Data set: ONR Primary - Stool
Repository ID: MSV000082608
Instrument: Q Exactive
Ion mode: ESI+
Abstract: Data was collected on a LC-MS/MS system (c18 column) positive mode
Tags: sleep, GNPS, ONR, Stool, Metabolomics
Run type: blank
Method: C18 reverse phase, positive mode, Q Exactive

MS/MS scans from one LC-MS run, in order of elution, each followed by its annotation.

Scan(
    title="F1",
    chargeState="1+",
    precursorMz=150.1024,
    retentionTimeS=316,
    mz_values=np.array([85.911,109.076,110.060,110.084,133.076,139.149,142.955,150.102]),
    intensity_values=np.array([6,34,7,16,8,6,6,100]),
    annotation=["","C6H9N2+ (C2H3N lost)","","","C8H9N2+ (NH3 lost)","","","C8H12N3+ precursor"]
)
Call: Composition C8H12N3+; not identified further.

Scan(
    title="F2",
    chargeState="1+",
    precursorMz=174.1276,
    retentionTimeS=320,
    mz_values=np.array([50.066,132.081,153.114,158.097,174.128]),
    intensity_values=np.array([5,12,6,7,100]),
    annotation=["","C9H10N+ (C3H6 lost)","","C11H12N+ (CH4 lost)","C12H16N+ precursor"]
)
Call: Ion C12H16N+, likely [M+H]+ of C12H15N; structure open.

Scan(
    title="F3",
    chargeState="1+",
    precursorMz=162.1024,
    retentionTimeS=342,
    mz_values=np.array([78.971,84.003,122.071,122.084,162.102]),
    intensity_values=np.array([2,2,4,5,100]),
    annotation=["","","C6H8N3+ (C3H4 lost)","C7H10N2+•","C9H12N3+ precursor"]
)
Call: Ion C9H12N3+, likely [M+H]+ of C9H11N3; structure open.

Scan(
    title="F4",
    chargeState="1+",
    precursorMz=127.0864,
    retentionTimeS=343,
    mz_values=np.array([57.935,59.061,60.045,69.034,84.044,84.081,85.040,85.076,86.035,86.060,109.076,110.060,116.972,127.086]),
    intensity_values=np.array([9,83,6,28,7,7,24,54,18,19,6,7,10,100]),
    annotation=["","C2H7N2+ (C4H4O lost)","C2H6NO+ (C4H5N lost)","C4H5O+ (C2H6N2 lost)","C4H6NO+ (C2H5N lost)","C5H10N+ (HNCO lost)","C3H5N2O+ (C3H6 lost)","C4H9N2+ (C2H2O lost)","","C4H8NO+ (C2H3N lost)","C6H9N2+ (H2O lost)","C6H8NO+ (NH3 lost)","","C6H11N2O+ precursor"]
)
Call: Composition C6H11N2O+; not identified further.

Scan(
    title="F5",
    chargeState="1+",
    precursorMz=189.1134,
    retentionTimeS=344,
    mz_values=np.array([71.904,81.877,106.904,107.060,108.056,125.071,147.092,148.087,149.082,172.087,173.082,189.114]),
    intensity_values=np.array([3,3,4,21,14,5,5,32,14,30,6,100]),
    annotation=["","","","C6H7N2+ (C4H6N2 lost)","C5H6N3+ (C5H7N lost)","","C9H11N2+ (CH2N2 lost)","C8H10N3+ (C2H3N lost)","C7H9N4+ (C3H4 lost)","C10H10N3+ (NH3 lost)","C9H9N4+ (CH4 lost)","C10H13N4+ precursor"]
)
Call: Composition C10H13N4+; not identified further.

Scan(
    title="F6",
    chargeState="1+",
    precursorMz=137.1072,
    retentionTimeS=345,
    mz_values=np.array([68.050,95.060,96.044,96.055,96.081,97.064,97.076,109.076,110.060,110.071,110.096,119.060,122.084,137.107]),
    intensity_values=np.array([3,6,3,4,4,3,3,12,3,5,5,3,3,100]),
    annotation=["C4H6N+ (C4H7N lost)","C5H7N2+ (C3H6 lost)","","","C6H10N+ (C2H3N lost)","","C5H9N2+ (C3H4 lost)","C6H9N2+ (C2H4 lost)","","","C7H12N+ (HCN lost)","","C7H10N2+•","C8H13N2+ precursor"]
)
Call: Composition C8H13N2+; not identified further.

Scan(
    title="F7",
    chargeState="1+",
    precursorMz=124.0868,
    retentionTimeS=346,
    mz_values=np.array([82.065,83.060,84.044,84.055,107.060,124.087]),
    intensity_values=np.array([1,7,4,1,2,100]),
    annotation=["C5H8N+ (CH2N2 lost)","C4H7N2+ (C2H3N lost)","","C3H6N3+ (C3H4 lost)","C6H7N2+ (NH3 lost)","C6H10N3+ precursor"]
)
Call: Composition C6H10N3+; not identified further. Class: Diazines.

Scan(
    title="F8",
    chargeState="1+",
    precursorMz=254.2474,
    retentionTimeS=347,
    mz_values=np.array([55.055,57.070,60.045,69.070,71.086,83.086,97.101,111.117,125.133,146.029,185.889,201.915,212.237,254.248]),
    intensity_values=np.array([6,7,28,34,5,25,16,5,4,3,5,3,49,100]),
    annotation=["C4H7+","C4H9+","C2H6NO+","C5H9+","C5H11+","C6H11+","C7H13+","C8H15+","C9H17+","","","","C14H30N+ (C2H2O lost)","C16H32NO+ precursor"]
)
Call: Composition C16H32NO+; not identified further.
